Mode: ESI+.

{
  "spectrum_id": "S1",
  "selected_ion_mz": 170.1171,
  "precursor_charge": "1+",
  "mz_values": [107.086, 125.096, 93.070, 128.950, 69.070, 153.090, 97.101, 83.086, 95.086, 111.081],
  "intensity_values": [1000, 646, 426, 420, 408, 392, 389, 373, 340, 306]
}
Ion C9H16NO2+, likely [M+H]+ of C9H15NO2; structure open. It comes off at 450 s.

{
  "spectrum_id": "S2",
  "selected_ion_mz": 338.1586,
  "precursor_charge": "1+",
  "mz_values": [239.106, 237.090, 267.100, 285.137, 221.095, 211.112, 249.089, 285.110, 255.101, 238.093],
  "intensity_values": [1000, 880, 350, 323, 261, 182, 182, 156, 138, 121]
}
Fragment formulas: 267.100 C17H15O3+, 239.106 C16H15O2+, 237.090 C16H13O2+. Composition C17H24NO6+; not identified further. It comes off at 450 s.

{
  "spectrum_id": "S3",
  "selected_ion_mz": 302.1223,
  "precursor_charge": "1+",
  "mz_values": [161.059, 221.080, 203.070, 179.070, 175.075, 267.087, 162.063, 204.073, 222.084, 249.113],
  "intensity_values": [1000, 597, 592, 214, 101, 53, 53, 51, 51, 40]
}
Fragments: 221.080 C12H13O4+, 203.070 C12H11O3+, 161.059 C10H9O2+. Ion C13H20NO7+, likely [M+NH4]+ of C13H16O7; structure open. It comes off at 455 s.

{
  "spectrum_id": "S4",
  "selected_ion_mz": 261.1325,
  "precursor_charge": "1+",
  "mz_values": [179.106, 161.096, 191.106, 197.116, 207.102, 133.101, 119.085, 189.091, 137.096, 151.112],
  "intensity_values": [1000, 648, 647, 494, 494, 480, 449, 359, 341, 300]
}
Peaks explained: 207.102 C12H15O3+, 197.116 C11H17O3+, 179.106 C11H15O2+, 161.096 C11H13O+, 133.101 C10H13+, 119.085 C9H11+. Ion C12H21O6+, likely [M+H]+ of C12H20O6; structure open. It comes off at 455 s.

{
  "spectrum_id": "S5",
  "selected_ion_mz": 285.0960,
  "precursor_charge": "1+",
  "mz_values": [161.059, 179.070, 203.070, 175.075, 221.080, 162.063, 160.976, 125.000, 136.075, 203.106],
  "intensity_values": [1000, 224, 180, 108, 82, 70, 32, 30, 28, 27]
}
Composition C13H17O7+; not identified further. It comes off at 455 s.

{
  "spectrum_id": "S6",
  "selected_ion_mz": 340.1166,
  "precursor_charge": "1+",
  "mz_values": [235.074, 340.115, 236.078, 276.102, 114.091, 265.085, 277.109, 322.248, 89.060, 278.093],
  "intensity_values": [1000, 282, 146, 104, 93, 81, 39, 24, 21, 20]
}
Composition C19H18NO5+; not identified further. It comes off at 459 s.

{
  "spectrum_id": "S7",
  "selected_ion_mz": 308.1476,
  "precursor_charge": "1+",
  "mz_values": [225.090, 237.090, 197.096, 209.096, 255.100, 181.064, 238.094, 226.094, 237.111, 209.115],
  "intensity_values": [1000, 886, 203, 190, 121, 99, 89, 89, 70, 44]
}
Ion C16H22NO5+, likely [M+NH4]+ of C16H18O5; structure open. It comes off at 461 s.

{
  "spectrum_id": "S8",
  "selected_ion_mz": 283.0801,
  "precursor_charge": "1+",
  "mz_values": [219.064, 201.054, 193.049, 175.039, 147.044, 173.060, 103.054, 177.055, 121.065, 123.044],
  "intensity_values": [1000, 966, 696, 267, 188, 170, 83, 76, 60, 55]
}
Main product ions: 219.064 C12H11O4+, 201.054 C12H9O3+, 193.049 C10H9O4+, 175.039 C10H7O3+. Ion C13H15O7+, likely [M+H]+ of C13H14O7; structure open. It comes off at 461 s.

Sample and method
Organisms in the study include: Bacteria, Fungi
Mass spectrometer: Q Exactive Plus
Run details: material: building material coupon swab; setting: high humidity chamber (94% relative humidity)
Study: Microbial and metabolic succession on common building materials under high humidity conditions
